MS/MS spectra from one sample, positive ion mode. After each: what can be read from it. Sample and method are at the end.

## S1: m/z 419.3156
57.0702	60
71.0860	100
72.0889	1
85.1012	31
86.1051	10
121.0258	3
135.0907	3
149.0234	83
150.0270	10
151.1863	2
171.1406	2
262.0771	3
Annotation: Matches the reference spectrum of Diisononyl phthalate. Formula C26H42O4, ion [M+H]+, structure O(CCCCCCC(C)C)C(=O)c1ccccc1C(=O)OCCCCCCC(C)C. Could also be Maxacalcitol (C=C1C(=CC=C2CCCC3(C)C2CCC3C(C)OCCC(C)(C)O)CC(O)CC1O). Belongs to Benzenoids / Benzene and substituted derivatives. It comes off at 604 s.
Fragment ions: 149.0234 C8H5O3+; 85.1012 C6H13+; 71.0860 C5H11+; 57.0702 C4H9+

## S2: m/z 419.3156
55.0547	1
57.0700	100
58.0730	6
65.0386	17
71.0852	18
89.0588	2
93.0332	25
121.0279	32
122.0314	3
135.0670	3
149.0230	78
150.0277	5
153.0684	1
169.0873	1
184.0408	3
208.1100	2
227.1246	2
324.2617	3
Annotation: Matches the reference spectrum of Diisononyl phthalate. Formula C26H42O4, ion [M+H]+, structure O(CCCCCCC(C)C)C(=O)c1ccccc1C(=O)OCCCCCCC(C)C. A positional isomer or stereoisomer could give the same spectrum. (Benzenoids / Benzene and substituted derivatives). It comes off at 562 s.
Fragment ions: 149.0230 C8H5O3+; 121.0279 C7H5O2+; 93.0332 C6H5O+; 71.0852 C5H11+; 65.0386 C5H5+; 57.0700 C4H9+

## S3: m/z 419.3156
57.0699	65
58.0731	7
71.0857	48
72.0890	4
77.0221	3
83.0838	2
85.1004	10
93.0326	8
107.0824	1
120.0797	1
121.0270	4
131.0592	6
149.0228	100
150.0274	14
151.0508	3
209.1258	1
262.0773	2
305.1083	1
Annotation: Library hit: Diisononyl phthalate; C26H42O4; [M+H]+; CC(C)CCCCCCOC(=O)c1ccccc1C(=O)OCCCCCCC(C)C. Regioisomers cannot be ruled out by MS2. Belongs to Benzenoids / Benzene and substituted derivatives. It comes off at 611 s.
Fragment ions: 149.0228 C8H5O3+; 93.0326 C6H5O+; 85.1004 C6H13+; 71.0857 C5H11+; 57.0699 C4H9+

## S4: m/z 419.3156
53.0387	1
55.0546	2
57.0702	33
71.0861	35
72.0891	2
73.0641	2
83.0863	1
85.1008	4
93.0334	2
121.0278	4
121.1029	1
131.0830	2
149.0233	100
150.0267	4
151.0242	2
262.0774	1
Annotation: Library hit: Diisononyl phthalate; C26H42O4; [M+H]+; CC(C)CCCCCCOC(=O)c1ccccc1C(=O)OCCCCCCC(C)C. Ambiguous: Maxacalcitol (C=C1C(=CC=C2CCCC3(C)C2CCC3C(C)OCCC(C)(C)O)CC(O)CC1O) fits too. Compound class: Benzenoids / Benzene and substituted derivatives. It comes off at 601 s.
Fragment ions: 149.0233 C8H5O3+; 121.0278 C7H5O2+; 93.0334 C6H5O+; 85.1008 C6H13+; 71.0861 C5H11+; 57.0702 C4H9+

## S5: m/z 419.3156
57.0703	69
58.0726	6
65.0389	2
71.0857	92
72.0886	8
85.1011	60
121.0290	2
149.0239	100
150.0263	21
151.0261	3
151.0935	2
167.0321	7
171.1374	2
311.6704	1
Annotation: The ion is best explained as C26H43O4+. It comes off at 606 s.
Fragment ions: 149.0239 C8H5O3+; 85.1011 C6H13+; 71.0857 C5H11+; 57.0703 C4H9+

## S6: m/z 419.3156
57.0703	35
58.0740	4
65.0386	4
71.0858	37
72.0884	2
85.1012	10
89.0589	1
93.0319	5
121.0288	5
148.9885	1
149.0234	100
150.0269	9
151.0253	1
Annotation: Putatively Diisononyl phthalate (C26H42O4, [M+H]+): CC(C)CCCCCCOC(=O)c1ccccc1C(=O)OCCCCCCC(C)C Isomers are not excluded. (Benzene and substituted derivatives). It comes off at 593 s.
Fragment ions: 149.0234 C8H5O3+; 121.0288 C7H5O2+; 85.1012 C6H13+; 71.0858 C5H11+; 57.0703 C4H9+

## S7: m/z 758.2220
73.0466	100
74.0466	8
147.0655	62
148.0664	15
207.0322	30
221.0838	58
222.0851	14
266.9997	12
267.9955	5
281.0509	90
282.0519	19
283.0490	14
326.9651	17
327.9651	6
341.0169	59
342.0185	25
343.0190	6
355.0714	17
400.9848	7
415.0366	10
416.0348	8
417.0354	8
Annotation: Not annotated. It comes off at 640 s.

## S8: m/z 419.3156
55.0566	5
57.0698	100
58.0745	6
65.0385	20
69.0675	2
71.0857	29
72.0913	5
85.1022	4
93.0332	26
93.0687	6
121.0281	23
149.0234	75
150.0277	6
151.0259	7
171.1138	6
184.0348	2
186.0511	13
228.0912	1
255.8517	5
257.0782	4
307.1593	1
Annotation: Putatively Diisononyl phthalate (C26H42O4, [M+H]+): CC(C)CCCCCCOC(=O)c1ccccc1C(=O)OCCCCCCC(C)C Regioisomers cannot be ruled out by MS2. Belongs to Benzenoids > Benzene and substituted derivatives. It comes off at 559 s.
Fragment ions: 149.0234 C8H5O3+; 121.0281 C7H5O2+; 93.0332 C6H5O+; 71.0857 C5H11+; 65.0385 C5H5+; 57.0698 C4H9+

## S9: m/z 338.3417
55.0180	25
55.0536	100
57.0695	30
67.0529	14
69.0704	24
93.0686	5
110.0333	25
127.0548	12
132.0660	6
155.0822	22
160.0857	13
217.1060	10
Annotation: Ion formula C22H44NO+; adduct and structure open. Likely class: Fatty Acyls. (p = 0.99). It comes off at 537 s.
Fragment ions: 69.0704 C5H9+; 57.0695 C4H9+; 55.0536 C4H7+; 55.0180 C3H3O+

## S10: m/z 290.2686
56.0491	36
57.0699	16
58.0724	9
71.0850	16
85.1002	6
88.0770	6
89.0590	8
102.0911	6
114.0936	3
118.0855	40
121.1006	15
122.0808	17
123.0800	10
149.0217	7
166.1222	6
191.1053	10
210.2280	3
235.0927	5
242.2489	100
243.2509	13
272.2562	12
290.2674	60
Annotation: Ion formula C16H36NO3+; adduct and structure open. (p = 0.92). It comes off at 551 s.
Fragment ions: 290.2674 C16H36NO3+ (precursor); 242.2489 C15H32NO+ (loss of CH4O2); 123.0800 C8H11O+; 122.0808 C4H12NO3+; 121.1006 C9H13+; 118.0855 C5H12NO2+; 102.0911 C5H12NO+; 85.1002 C6H13+; 71.0850 C5H11+; 57.0699 C4H9+; 56.0491 C3H6N+

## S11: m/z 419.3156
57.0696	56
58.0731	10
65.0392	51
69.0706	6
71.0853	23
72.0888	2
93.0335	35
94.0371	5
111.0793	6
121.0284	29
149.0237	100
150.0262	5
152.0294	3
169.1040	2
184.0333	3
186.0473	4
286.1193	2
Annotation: Neutral formula C26H42O4 ([M+H]+); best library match Diisononyl phthalate, SMILES C(CCCCCOC(=O)c1ccccc1C(=O)OCCCCCCC(C)C)C(C)C. Stereochemistry is not determined. Class: Benzene and substituted derivatives. It comes off at 602 s.
Fragment ions: 149.0237 C8H5O3+; 121.0284 C7H5O2+; 93.0335 C6H5O+; 71.0853 C5H11+; 65.0392 C5H5+; 57.0696 C4H9+

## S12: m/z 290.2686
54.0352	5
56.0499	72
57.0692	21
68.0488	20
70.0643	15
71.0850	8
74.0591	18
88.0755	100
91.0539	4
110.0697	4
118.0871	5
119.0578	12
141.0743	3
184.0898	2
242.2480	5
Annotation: Ion formula C16H36NO3+; adduct and structure open. Likely class: Organonitrogen compounds. (p = 0.97). It comes off at 545 s.
Fragment ions: 242.2480 C15H32NO+ (loss of CH4O2); 118.0871 C5H12NO2+; 88.0755 C4H10NO+; 74.0591 C3H8NO+; 71.0850 C5H11+; 70.0643 C4H8N+; 68.0488 C4H6N+; 57.0692 C4H9+; 56.0499 C3H6N+
Chance of each structure for C16H36NO3 [M]+: dodecyl-hydroxy-bis(2-hydroxyethyl)azanium, CCCCCCCCCCCC[N+](O)(CCO)CCO 0.30; something else 0.70

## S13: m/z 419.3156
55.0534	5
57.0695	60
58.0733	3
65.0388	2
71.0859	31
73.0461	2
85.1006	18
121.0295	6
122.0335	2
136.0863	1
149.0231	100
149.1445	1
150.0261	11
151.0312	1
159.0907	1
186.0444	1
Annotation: Neutral formula C26H42O4 ([M+H]+); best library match Diisononyl phthalate, SMILES CC(C)CCCCCCOC(=O)c1ccccc1C(=O)OCCCCCCC(C)C. Could also be Maxacalcitol (C=C1C(=CC=C2CCCC3(C)C2CCC3C(C)OCCC(C)(C)O)CC(O)CC1O). Belongs to Benzenoids > Benzene and substituted derivatives. It comes off at 606 s.
Fragment ions: 149.0231 C8H5O3+; 85.1006 C6H13+; 71.0859 C5H11+; 57.0695 C4H9+

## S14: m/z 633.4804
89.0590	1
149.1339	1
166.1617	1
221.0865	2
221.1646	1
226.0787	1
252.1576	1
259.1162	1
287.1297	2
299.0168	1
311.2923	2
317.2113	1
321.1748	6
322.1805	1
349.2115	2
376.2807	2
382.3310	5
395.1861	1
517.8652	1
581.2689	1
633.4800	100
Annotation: No annotation. It comes off at 540 s.

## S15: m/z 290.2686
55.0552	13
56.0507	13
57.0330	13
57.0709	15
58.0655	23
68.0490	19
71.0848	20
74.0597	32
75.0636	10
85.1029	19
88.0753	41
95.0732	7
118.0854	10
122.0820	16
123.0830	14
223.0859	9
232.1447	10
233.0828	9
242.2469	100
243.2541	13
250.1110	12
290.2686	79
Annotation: Ion formula C16H36NO3+; adduct and structure open. Likely class: Organonitrogen compounds. (p = 0.99). It comes off at 537 s.
Fragment ions: 290.2686 C16H36NO3+ (precursor); 242.2469 C15H32NO+ (loss of CH4O2); 122.0820 C4H12NO3+; 118.0854 C5H12NO2+; 88.0753 C4H10NO+; 74.0597 C3H8NO+; 71.0848 C5H11+; 68.0490 C4H6N+; 58.0655 C3H8N+; 57.0330 C3H5O+
Chance of each structure for C16H35NO3 [M+H]+: N,N-bis(2-hydroxyethyl)dodecan-1-amine oxide, CCCCCCCCCCCC[N+]([O-])(CCO)CCO 0.30; something else 0.70

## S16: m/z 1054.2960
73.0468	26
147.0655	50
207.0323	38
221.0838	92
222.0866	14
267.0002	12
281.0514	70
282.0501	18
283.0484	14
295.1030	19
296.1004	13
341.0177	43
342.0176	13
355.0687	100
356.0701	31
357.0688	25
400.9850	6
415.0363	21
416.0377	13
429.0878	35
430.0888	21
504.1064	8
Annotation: No confident match or formula. It comes off at 626 s.

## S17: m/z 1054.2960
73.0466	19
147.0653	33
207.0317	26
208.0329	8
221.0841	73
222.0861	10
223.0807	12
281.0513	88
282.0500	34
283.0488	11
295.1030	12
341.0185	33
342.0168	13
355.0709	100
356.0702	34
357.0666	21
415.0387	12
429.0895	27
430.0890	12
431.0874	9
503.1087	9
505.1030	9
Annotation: No confident match or formula. It comes off at 550 s.

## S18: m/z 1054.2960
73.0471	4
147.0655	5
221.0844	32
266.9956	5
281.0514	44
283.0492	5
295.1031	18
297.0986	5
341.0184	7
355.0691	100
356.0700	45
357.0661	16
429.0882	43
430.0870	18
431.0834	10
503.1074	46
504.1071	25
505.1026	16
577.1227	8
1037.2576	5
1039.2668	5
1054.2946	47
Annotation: No annotation. It comes off at 575 s.

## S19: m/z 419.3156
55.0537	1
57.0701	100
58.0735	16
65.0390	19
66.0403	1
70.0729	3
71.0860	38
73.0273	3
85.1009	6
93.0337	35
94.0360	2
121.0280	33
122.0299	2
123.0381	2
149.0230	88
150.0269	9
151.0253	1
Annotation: [M+H]+ of Diisononyl phthalate (C26H42O4); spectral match. CC(C)CCCCCCOC(=O)c1ccccc1C(=O)OCCCCCCC(C)C A positional isomer or stereoisomer could give the same spectrum. Belongs to Benzenoids > Benzene and substituted derivatives. It comes off at 563 s.
Fragment ions: 149.0230 C8H5O3+; 121.0280 C7H5O2+; 93.0337 C6H5O+; 71.0860 C5H11+; 65.0390 C5H5+; 57.0701 C4H9+

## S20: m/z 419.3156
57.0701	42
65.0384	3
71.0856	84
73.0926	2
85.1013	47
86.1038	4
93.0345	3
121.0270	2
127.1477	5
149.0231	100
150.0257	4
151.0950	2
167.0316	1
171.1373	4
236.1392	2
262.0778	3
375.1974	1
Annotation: Formula C26H42O4 ([M+H]+), rings plus double bonds: 6. No structure assigned. It comes off at 605 s.
Fragment ions: 171.1373 C10H19O2+; 149.0231 C8H5O3+; 127.1477 C9H19+; 85.1013 C6H13+; 71.0856 C5H11+; 57.0701 C4H9+

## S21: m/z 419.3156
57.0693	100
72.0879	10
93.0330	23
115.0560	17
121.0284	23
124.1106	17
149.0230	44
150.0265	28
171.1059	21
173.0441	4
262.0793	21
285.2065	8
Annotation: C26H43O4+; most likely C26H42O4 as [M+H]+. No structure assigned. Likely class: Benzene and substituted derivatives. (p = 0.94). It comes off at 681 s.
Fragment ions: 285.2065 C16H29O4+; 149.0230 C8H5O3+; 121.0284 C7H5O2+; 93.0330 C6H5O+; 57.0693 C4H9+

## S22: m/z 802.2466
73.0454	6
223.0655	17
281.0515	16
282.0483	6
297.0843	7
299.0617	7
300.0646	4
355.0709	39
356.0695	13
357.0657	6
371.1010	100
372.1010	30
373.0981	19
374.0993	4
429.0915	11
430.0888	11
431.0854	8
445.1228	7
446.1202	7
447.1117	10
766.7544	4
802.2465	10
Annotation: No confident match or formula. It comes off at 661 s.

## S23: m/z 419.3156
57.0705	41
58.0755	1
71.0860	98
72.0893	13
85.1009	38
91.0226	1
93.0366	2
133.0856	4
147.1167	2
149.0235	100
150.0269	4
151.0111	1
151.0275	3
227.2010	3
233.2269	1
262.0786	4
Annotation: Precursor ion composition C26H43O4+; no structure assigned. It comes off at 611 s.
Fragment ions: 149.0235 C8H5O3+; 85.1009 C6H13+; 71.0860 C5H11+; 57.0705 C4H9+

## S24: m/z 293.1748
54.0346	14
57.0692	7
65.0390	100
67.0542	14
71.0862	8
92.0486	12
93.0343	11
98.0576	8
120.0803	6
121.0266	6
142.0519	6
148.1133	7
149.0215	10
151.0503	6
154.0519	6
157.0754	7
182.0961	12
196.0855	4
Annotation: C17H25O4+; most likely C17H24O4 as [M+H]+. No structure assigned. (p = 0.93). It comes off at 572 s.
Fragment ions: 93.0343 C6H5O+; 71.0862 C5H11+; 67.0542 C5H7+; 65.0390 C5H5+; 57.0692 C4H9+
Chance of each structure for C17H24O4 [M+H]+: 2-nonoxycarbonylbenzoic acid, CCCCCCCCCOC(=O)c1ccccc1C(=O)O 0.14; 1-O-butyl 2-O-pentyl benzene-1,2-dicarboxylate, CCCCCOC(=O)c1ccccc1C(=O)OCCCC 0.14; monoisononyl phthalate, CC(C)CCCCCCOC(=O)c1ccccc1C(=O)O 0.08; CCCCOC(=O)c1ccccc1C(=O)OCC(C)(C)C 0.07; something else 0.57

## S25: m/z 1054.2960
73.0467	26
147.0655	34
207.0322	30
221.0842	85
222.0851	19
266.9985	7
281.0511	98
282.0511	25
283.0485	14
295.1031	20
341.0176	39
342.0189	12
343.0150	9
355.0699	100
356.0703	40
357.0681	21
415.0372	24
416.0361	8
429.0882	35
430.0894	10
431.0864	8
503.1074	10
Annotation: Not annotated. It comes off at 660 s.

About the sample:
Organism or sample type: Tunicata
Instrument: 6545 Q-TOF LC/MS
Study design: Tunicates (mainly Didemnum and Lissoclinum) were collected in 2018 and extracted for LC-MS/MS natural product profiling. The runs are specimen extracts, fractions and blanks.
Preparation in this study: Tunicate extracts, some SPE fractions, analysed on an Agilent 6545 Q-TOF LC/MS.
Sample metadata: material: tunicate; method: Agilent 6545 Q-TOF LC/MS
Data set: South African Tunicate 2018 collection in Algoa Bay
